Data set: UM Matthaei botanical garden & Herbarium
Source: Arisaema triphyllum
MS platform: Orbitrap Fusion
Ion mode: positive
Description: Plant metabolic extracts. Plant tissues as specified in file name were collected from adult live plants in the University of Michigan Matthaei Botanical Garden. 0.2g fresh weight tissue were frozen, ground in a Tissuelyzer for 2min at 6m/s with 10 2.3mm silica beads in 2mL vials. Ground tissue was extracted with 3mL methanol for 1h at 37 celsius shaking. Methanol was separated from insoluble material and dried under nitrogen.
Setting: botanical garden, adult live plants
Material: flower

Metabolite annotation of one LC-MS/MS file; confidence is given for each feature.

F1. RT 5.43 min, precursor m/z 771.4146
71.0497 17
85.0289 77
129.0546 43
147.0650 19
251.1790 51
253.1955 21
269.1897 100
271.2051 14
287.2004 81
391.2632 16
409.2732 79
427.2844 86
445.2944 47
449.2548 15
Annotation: Ion C39H63O15+, likely [M+H]+ of C39H62O15; structure open. Class: Steroids and steroid derivatives.
Peaks: 449.2548: C25H37O7+; 445.2944: C27H41O5+; 427.2844: C27H39O4+; 409.2732: C27H37O3+; 391.2632: C27H35O2+; 271.2051: C19H27O+; 253.1955: C19H25+; 147.0650: C6H11O4+; 85.0289: C4H5O2+; 71.0497: C4H7O+

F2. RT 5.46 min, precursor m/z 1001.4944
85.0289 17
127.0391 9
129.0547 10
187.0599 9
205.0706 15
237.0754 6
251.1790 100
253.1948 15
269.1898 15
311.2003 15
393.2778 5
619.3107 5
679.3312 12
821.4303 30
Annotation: Ion C49H77O21+, likely [M+H]+ of C49H76O21; structure open. Class: Steroids and steroid derivatives.
Peaks: 821.4303: C43H65O15+; 679.3312: C35H51O13+; 619.3107: C33H47O11+; 393.2778: C27H37O2+; 311.2003: C21H27O2+; 253.1948: C19H25+; 237.0754: C12H13O5+; 205.0706: C8H13O6+; 187.0599: C8H11O5+; 85.0289: C4H5O2+

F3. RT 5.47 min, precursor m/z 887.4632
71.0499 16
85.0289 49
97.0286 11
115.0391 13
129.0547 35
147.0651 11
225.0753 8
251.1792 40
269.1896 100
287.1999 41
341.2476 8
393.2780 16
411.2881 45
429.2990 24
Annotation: Ion C44H71O18+, likely [M+H]+ of C44H70O18; structure open. Class: Steroids and steroid derivatives.
Peaks: 429.2990: C27H41O4+; 411.2881: C27H39O3+; 393.2780: C27H37O2+; 341.2476: C23H33O2+; 225.0753: C11H13O5+; 147.0651: C6H11O4+; 115.0391: C5H7O3+; 97.0286: C5H5O2+; 85.0289: C4H5O2+; 71.0499: C4H7O+

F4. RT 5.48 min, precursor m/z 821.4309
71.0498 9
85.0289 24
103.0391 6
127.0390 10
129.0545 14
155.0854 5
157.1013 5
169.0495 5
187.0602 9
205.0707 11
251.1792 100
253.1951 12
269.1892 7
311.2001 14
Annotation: Ion formula C43H65O15+; adduct and structure open.
Peaks: 311.2001: C21H27O2+; 253.1951: C19H25+; 205.0707: C8H13O6+; 187.0602: C8H11O5+; 169.0495: C8H9O4+; 157.1013: C12H13+; 155.0854: C12H11+; 103.0391: C4H7O3+; 85.0289: C4H5O2+; 71.0498: C4H7O+

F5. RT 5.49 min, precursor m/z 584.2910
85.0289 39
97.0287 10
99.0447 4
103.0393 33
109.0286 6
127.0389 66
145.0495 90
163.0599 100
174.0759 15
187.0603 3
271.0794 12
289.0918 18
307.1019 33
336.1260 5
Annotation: Ion C25H46NO14+, likely [M+NH4]+ of C25H42O14; structure open.
Peaks: 307.1019: C12H19O9+; 289.0918: C12H17O8+; 174.0759: C7H12NO4+; 163.0599: C6H11O5+; 109.0286: C6H5O2+; 103.0393: C4H7O3+; 99.0447: C5H7O2+; 97.0287: C5H5O2+; 85.0289: C4H5O2+

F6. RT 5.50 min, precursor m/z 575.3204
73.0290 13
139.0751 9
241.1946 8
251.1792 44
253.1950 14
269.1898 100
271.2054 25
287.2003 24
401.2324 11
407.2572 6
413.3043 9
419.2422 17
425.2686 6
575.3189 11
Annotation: Ion formula C32H47O9+; adduct and structure open. Class: Steroids and steroid derivatives.
Peaks: 575.3189: C32H47O9+ (precursor); 425.2686: C27H37O4+; 419.2422: C24H35O6+; 413.3043: C27H41O3+; 407.2572: C27H35O3+; 401.2324: C24H33O5+; 271.2054: C19H27O+; 253.1950: C19H25+; 241.1946: C18H25+; 139.0751: C8H11O2+; 73.0290: C3H5O2+

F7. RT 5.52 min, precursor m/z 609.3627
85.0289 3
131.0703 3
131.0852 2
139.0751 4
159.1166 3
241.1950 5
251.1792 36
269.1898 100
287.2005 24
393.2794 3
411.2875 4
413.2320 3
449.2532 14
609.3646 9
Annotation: Ion C33H53O10+, likely [M+H]+ of C33H52O10; structure open. Class: Steroids and steroid derivatives.
Peaks: 609.3646: C33H53O10+ (precursor); 449.2532: C25H37O7+; 241.1950: C18H25+; 139.0751: C8H11O2+
Chance of each structure for C33H52O10 [M+H]+: CC1C2C(CC3C4CC=C5CC(OC6OC(CO)C(O)C(O)C6O)CC(O)C5(C)C4CCC32C)OC12CCC(CO)CO2 (in silico) (0.05); CC1C2C(CC3C4CC=C5CC(OC6OC(CO)C(O)C(O)C6O)CC(O)C5(C)C4CCC32C)OC12CCC(C)(O)CO2 (in silico) (0.04); CC1COC2(OC3CC4C5CC=C6CC(OC7OC(CO)C(O)C(O)C7O)CC(O)C6(C)C5CCC4(C)C3C2C)C(O)C1 (in silico) (0.03); other (0.88)

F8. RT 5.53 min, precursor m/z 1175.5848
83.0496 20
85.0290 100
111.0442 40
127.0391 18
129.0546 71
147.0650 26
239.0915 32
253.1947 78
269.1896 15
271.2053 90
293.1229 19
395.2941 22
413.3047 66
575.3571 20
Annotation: Ion formula C57H91O25+; adduct and structure open.
Peaks: 413.3047: C27H41O3+; 395.2941: C27H39O2+; 293.1229: C12H21O8+; 271.2053: C19H27O+; 253.1947: C19H25+; 239.0915: C12H15O5+; 147.0650: C6H11O4+; 111.0442: C6H7O2+; 85.0290: C4H5O2+; 83.0496: C5H7O+

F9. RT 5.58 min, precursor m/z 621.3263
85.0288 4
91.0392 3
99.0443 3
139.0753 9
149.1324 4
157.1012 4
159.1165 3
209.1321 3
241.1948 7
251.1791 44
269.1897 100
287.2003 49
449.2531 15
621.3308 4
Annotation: Ion formula C33H49O11+; adduct and structure open. Class: Steroids and steroid derivatives.
Peaks: 621.3308: C33H49O11+ (precursor); 449.2531: C25H37O7+; 241.1948: C18H25+; 139.0753: C8H11O2+

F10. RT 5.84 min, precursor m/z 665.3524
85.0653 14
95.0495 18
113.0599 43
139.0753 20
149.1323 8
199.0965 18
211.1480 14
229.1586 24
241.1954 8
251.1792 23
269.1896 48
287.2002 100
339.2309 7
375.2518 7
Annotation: Ion formula C35H53O12+; adduct and structure open.
Peaks: 339.2309: C23H31O2+; 241.1954: C18H25+; 229.1586: C16H21O+; 211.1480: C16H19+; 199.0965: C10H15O4+; 149.1323: C11H17+; 139.0753: C8H11O2+; 113.0599: C6H9O2+; 95.0495: C6H7O+; 85.0653: C5H9O+

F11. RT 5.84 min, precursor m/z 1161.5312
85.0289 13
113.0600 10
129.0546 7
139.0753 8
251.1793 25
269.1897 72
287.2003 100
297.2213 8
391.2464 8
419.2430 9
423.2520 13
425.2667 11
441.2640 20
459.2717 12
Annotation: Ion formula C55H85O26+; adduct and structure open. Another ion of the same compound would help confirm this.
Peaks: 441.2640: C27H37O5+; 423.2520: C27H35O4+; 419.2430: C24H35O6+; 297.2213: C21H29O+; 139.0753: C8H11O2+; 113.0600: C6H9O2+; 85.0289: C4H5O2+

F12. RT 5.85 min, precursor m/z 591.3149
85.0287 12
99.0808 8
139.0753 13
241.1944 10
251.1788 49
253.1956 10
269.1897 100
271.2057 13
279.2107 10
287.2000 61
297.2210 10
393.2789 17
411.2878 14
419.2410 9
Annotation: Ion formula C32H47O10+; adduct and structure open.
Peaks: 393.2789: C27H37O2+; 297.2210: C21H29O+; 279.2107: C21H27+; 271.2057: C19H27O+; 253.1956: C19H25+; 241.1944: C18H25+; 139.0753: C8H11O2+; 99.0808: C6H11O+; 85.0287: C4H5O2+

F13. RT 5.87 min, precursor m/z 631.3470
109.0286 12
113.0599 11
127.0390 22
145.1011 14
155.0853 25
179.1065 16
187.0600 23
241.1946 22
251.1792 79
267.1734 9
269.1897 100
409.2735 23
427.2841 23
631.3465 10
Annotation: Ion formula C35H51O10+; adduct and structure open. Class: Steroids and steroid derivatives.
Peaks: 631.3465: C35H51O10+ (precursor); 427.2841: C27H39O4+; 409.2735: C27H37O3+; 267.1734: C19H23O+; 241.1946: C18H25+; 187.0600: C8H11O5+; 179.1065: C11H15O2+; 155.0853: C12H11+; 145.1011: C11H13+; 113.0599: C6H9O2+; 109.0286: C6H5O2+

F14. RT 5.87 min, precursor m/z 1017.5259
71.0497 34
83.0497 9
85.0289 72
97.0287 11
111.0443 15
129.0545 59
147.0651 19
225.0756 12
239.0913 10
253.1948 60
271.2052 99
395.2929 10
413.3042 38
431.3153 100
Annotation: Ion formula C50H81O21+; adduct and structure open. Class: Steroids and steroid derivatives.
Peaks: 431.3153: C27H43O4+; 413.3042: C27H41O3+; 271.2052: C19H27O+; 253.1948: C19H25+; 239.0913: C12H15O5+; 225.0756: C11H13O5+; 147.0651: C6H11O4+; 111.0443: C6H7O2+; 97.0287: C5H5O2+; 85.0289: C4H5O2+; 83.0497: C5H7O+; 71.0497: C4H7O+

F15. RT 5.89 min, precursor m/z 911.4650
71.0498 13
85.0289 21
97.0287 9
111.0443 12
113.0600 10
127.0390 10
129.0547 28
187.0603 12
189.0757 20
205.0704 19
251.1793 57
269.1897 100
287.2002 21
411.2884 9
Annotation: Ion formula C46H71O18+; adduct and structure open. Class: Steroids and steroid derivatives.
Peaks: 411.2884: C27H39O3+; 205.0704: C8H13O6+; 189.0757: C8H13O5+; 187.0603: C8H11O5+; 113.0600: C6H9O2+; 111.0443: C6H7O2+; 97.0287: C5H5O2+; 85.0289: C4H5O2+; 71.0498: C4H7O+

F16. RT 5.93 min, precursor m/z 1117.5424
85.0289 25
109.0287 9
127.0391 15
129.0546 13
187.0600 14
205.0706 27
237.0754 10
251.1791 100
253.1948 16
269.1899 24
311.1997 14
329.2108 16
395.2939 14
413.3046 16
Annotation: Ion formula C54H85O24+; adduct and structure open. Class: Steroids and steroid derivatives.
Peaks: 413.3046: C27H41O3+; 395.2939: C27H39O2+; 329.2108: C21H29O3+; 311.1997: C21H27O2+; 253.1948: C19H25+; 237.0754: C12H13O5+; 205.0706: C8H13O6+; 187.0600: C8H11O5+; 109.0287: C6H5O2+; 85.0289: C4H5O2+

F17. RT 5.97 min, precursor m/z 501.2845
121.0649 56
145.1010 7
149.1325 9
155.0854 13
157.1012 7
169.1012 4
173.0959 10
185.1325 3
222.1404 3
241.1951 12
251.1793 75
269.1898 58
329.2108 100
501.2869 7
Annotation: Tentative composition C29H41O7+.
Peaks: 501.2869: C29H41O7+ (precursor); 329.2108: C21H29O3+; 241.1951: C18H25+; 173.0959: C12H13O+; 157.1012: C12H13+; 155.0854: C12H11+; 149.1325: C11H17+; 145.1010: C11H13+; 121.0649: C8H9O+

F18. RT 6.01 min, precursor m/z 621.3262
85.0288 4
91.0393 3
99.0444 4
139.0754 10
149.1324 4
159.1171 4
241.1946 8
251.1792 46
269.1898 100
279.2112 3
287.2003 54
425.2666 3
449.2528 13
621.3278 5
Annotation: Ion formula C33H49O11+; adduct and structure open. Class: Steroids and steroid derivatives.
Peaks: 621.3278: C33H49O11+ (precursor); 449.2528: C25H37O7+; 241.1946: C18H25+; 139.0754: C8H11O2+; 99.0444: C5H7O2+

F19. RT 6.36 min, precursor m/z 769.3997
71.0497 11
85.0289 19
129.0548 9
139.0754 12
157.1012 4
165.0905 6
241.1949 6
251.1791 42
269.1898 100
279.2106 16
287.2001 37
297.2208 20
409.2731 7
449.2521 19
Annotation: Ion formula C39H61O15+; adduct and structure open. Class: Steroids and steroid derivatives.
Peaks: 449.2521: C25H37O7+; 409.2731: C27H37O3+; 297.2208: C21H29O+; 279.2106: C21H27+; 241.1949: C18H25+; 165.0905: C10H13O2+; 157.1012: C12H13+; 139.0754: C8H11O2+; 85.0289: C4H5O2+; 71.0497: C4H7O+

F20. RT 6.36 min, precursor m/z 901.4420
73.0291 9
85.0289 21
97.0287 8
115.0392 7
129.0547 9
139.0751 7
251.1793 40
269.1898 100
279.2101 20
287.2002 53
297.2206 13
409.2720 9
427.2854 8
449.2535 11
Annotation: Ion formula C44H69O19+; adduct and structure open. Class: Steroids and steroid derivatives.
Peaks: 449.2535: C25H37O7+; 427.2854: C27H39O4+; 297.2206: C21H29O+; 279.2101: C21H27+; 139.0751: C8H11O2+; 115.0392: C5H7O3+; 97.0287: C5H5O2+; 85.0289: C4H5O2+; 73.0291: C3H5O2+

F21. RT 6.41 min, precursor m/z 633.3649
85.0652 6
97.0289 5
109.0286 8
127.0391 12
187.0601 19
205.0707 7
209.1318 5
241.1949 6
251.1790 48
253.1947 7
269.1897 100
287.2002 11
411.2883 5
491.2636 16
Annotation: Ion C35H53O10+, likely [M+H]+ of C35H52O10; structure open. Class: Steroids and steroid derivatives.
Peaks: 491.2636: C27H39O8+; 411.2883: C27H39O3+; 253.1947: C19H25+; 241.1949: C18H25+; 209.1318: C16H17+; 205.0707: C8H13O6+; 187.0601: C8H11O5+; 109.0286: C6H5O2+; 97.0289: C5H5O2+; 85.0652: C5H9O+

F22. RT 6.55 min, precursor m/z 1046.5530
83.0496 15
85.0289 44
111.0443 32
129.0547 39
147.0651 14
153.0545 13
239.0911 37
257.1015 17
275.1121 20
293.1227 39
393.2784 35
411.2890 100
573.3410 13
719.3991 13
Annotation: Level 3: related to the [M+NH4]+ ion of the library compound, CC1CCC2(OC1)OC1CC3C4CC=C5CC(OC6OC(C)C(OC7OC(C)C(OC8OC(CO)C(O)C(O)C8O)C(O)C7O)C(O)C6OC6OC(C)C(O)C(O)C6O)CCC5(C)C4CCC3(C)C1(O)C2C, with -H2 (-2.0157 Da). So [M+NH4]+ of C51H80O21. Treat the relationship as a lead only.
Peaks: 719.3991: C39H59O12+; 411.2890: C27H39O3+; 393.2784: C27H37O2+; 293.1227: C12H21O8+; 275.1121: C12H19O7+; 257.1015: C12H17O6+; 239.0911: C12H15O5+; 153.0545: C8H9O3+; 147.0651: C6H11O4+; 111.0443: C6H7O2+; 85.0289: C4H5O2+; 83.0496: C5H7O+

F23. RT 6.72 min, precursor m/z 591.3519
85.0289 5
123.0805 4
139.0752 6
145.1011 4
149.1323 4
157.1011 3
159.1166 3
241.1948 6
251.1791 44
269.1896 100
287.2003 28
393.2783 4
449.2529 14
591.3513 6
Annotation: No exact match. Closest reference: (1beta,3beta,9xi,11alpha,14xi)-1,3,11-Trihydroxyfurosta-5,20(22),25-trien-27-yl beta-D-glucopyranoside, C=C(CCC1=C(C)C2C(CC3C4CC=C5CC(O)CC(O)C5(C)C4C(O)CC32C)O1)COC1OC(CO)C(O)C(O)C1O ([M+H]+ 607.3477), shifted by -15.9949 (-O). Likely C33H50O9, observed as [M+H]+. The link is tentative.
Peaks: 591.3513: C33H51O9+ (precursor); 393.2783: C27H37O2+; 159.1166: C12H15+; 157.1011: C12H13+; 145.1011: C11H13+; 139.0752: C8H11O2+; 123.0805: C8H11O+; 85.0289: C4H5O2+

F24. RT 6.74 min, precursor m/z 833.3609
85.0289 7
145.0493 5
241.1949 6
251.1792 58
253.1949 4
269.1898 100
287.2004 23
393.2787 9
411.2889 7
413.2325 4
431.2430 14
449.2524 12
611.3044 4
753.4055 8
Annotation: Ion formula C39H61O17S+; adduct and structure open. Class: Steroids and steroid derivatives.
Peaks: 753.4055: C39H61O14+ (loss of SO3); 611.3044: C31H47O12+; 449.2524: C25H37O7+; 431.2430: C25H35O6+; 413.2325: C25H33O5+; 411.2889: C27H39O3+; 393.2787: C27H37O2+; 253.1949: C19H25+; 241.1949: C18H25+; 85.0289: C4H5O2+

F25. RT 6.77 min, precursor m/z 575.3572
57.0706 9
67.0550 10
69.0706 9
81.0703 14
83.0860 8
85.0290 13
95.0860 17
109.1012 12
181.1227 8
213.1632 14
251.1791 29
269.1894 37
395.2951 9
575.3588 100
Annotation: Ion formula C33H51O8+; adduct and structure open.
Peaks: 575.3588: C33H51O8+ (precursor); 395.2951: C27H39O2+; 213.1632: C16H21+; 181.1227: C11H17O2+; 109.1012: C8H13+; 95.0860: C7H11+; 85.0290: C4H5O2+; 83.0860: C6H11+; 81.0703: C6H9+; 69.0706: C5H9+; 67.0550: C5H7+; 57.0706: C4H9+
Chance of each structure for C33H50O8 [M+H]+: CC1CCC2(OC1)OC1C=C3C4CC=C5CC(OC6OC(CO)C(O)C(O)C6O)CCC5(C)C4CCC3(C)C1C2C (in silico) (0.12); other (0.88)

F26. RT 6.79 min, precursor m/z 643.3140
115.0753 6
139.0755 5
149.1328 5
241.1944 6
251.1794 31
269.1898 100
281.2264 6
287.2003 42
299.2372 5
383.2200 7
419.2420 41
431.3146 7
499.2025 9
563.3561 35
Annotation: Ion C32H51O11S+, likely [M+H]+ of C32H50O11S; structure open. Class: Steroids and steroid derivatives.
Peaks: 563.3561: C32H51O8+ (loss of SO3); 431.3146: C27H43O4+; 419.2420: C24H35O6+; 299.2372: C21H31O+; 281.2264: C21H29+; 241.1944: C18H25+; 149.1328: C11H17+; 139.0755: C8H11O2+; 115.0753: C6H11O2+

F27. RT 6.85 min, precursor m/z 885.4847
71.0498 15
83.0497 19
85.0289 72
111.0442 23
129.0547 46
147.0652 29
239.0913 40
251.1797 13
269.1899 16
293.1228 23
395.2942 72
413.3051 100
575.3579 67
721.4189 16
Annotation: Level 3: related to the [M+H-H2O]+ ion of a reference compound, COC1(CCC(C)COC2OC(CO)C(O)C(O)C2O)OC2CC3C4CC=C5CC(OC6OC(CO)C(OC7OC(CO)C(O)C7O)C(OC7OC(C)C(O)C(O)C7O)C6O)CCC5(C)C4CCC3(C)C2C1C, with -C6H10O4 (-146.0579 Da). Ion formula C45H73O17+. Treat the relationship as a lead only.
Peaks: 575.3579: C33H51O8+; 413.3051: C27H41O3+; 395.2942: C27H39O2+; 293.1228: C12H21O8+; 239.0913: C12H15O5+; 147.0652: C6H11O4+; 111.0442: C6H7O2+; 85.0289: C4H5O2+; 83.0497: C5H7O+; 71.0498: C4H7O+

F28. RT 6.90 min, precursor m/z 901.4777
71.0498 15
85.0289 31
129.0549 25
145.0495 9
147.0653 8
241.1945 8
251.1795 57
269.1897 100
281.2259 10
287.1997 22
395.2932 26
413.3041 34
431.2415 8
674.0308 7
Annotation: Ion C45H73O18+, likely [M+H]+ of C45H72O18; structure open. Class: Steroids and steroid derivatives.
Peaks: 431.2415: C25H35O6+; 413.3041: C27H41O3+; 281.2259: C21H29+; 241.1945: C18H25+; 147.0653: C6H11O4+; 85.0289: C4H5O2+; 71.0498: C4H7O+
Chance of each structure for C45H72O18 [M+H]+: CC(CCC1(O)OC2CC3C4=CC=C5CC(OC6OC(CO)C(O)C(O)C6OC6OC(C)C(O)C(O)C6O)CCC5(C)C4CCC3(C)C2C1C)COC1OC(CO)C(O)C(O)C1O (0.06); CC1CCC2(OC1)OC1CC3C4CC=C5CC(OC6OC(CO)C(O)C(OC7OC(CO)C(O)C(O)C7O)C6OC6OC(C)C(O)C(O)C6O)CC(O)C5(C)C4CCC3(C)C1C2C (0.06); other (0.88)

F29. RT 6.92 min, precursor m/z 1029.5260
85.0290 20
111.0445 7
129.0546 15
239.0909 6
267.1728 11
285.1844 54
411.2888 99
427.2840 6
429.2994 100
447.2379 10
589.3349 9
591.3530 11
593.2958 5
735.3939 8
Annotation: Ion formula C51H81O21+; adduct and structure open. Class: Steroids and steroid derivatives.
Peaks: 735.3939: C39H59O13+; 593.2958: C31H45O11+; 591.3530: C33H51O9+; 447.2379: C25H35O7+; 429.2994: C27H41O4+; 427.2840: C27H39O4+; 411.2888: C27H39O3+; 285.1844: C19H25O2+; 239.0909: C12H15O5+; 111.0445: C6H7O2+; 85.0290: C4H5O2+

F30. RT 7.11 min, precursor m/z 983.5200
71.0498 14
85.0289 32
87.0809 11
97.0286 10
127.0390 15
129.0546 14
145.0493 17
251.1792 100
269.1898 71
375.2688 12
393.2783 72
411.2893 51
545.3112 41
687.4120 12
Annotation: Ion formula C50H79O19+; adduct and structure open.
Peaks: 687.4120: C39H59O10+; 545.3112: C31H45O8+; 411.2893: C27H39O3+; 393.2783: C27H37O2+; 375.2688: C27H35O+; 97.0286: C5H5O2+; 87.0809: C5H11O+; 85.0289: C4H5O2+; 71.0498: C4H7O+

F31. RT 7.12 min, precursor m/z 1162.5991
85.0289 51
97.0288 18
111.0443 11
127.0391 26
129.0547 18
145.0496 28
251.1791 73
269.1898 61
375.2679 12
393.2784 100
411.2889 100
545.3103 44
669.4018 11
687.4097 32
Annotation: Ion formula C56H92NO24+; adduct and structure open. Class: Steroids and steroid derivatives.
Peaks: 687.4097: C39H59O10+; 669.4018: C39H57O9+; 411.2889: C27H39O3+; 393.2784: C27H37O2+; 375.2679: C27H35O+; 111.0443: C6H7O2+; 97.0288: C5H5O2+; 85.0289: C4H5O2+

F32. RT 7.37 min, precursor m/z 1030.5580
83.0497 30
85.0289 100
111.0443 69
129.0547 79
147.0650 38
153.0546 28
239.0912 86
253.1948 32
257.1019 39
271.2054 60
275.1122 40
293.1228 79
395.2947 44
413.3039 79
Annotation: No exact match. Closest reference: Pennogenin rahamnosyl chacotrioside, CC1CCC2(OC1)OC1CC3C4CC=C5CC(OC6OC(CO)C(OC7OC(C)C(OC8OC(C)C(O)C(O)C8O)C(O)C7O)C(O)C6OC6OC(C)C(O)C(O)C6O)CCC5(C)C4CCC3(C)C1C2C ([M+NH4]+ 1032.5738), shifted by -2.0157 (-H2). So [M+NH4]+ of C51H80O20. The link is tentative.
Peaks: 413.3039: C27H41O3+; 395.2947: C27H39O2+; 293.1228: C12H21O8+; 275.1122: C12H19O7+; 271.2054: C19H27O+; 257.1019: C12H17O6+; 253.1948: C19H25+; 239.0912: C12H15O5+; 153.0546: C8H9O3+; 147.0650: C6H11O4+; 111.0443: C6H7O2+; 85.0289: C4H5O2+; 83.0497: C5H7O+

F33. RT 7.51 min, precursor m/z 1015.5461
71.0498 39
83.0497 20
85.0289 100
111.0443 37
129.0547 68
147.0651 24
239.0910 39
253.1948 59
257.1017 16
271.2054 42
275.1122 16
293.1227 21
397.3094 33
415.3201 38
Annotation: Ion C51H83O20+, likely [M+H]+ of C51H82O20; structure open. Class: Steroids and steroid derivatives.
Peaks: 415.3201: C27H43O3+; 397.3094: C27H41O2+; 293.1227: C12H21O8+; 275.1122: C12H19O7+; 271.2054: C19H27O+; 257.1017: C12H17O6+; 253.1948: C19H25+; 239.0910: C12H15O5+; 147.0651: C6H11O4+; 111.0443: C6H7O2+; 85.0289: C4H5O2+; 83.0497: C5H7O+; 71.0498: C4H7O+

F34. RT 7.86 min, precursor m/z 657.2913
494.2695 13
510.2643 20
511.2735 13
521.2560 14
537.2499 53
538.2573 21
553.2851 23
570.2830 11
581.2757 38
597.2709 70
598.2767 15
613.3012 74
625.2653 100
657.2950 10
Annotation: Ion C36H41N4O8+, likely [M+H]+ of C36H40N4O8; structure open. Class: Tetrapyrroles and derivatives.
Peaks: 657.2950: C36H41N4O8+ (precursor); 625.2653: C35H37N4O7+ (loss of CH4O); 613.3012: C35H41N4O6+ (loss of CO2); 597.2709: C34H37N4O6+ (loss of C2H4O2); 581.2757: C34H37N4O5+ (loss of C2H4O3); 570.2830: C33H38N4O5+•; 510.2643: C33H36NO4+; 494.2695: C33H36NO3+
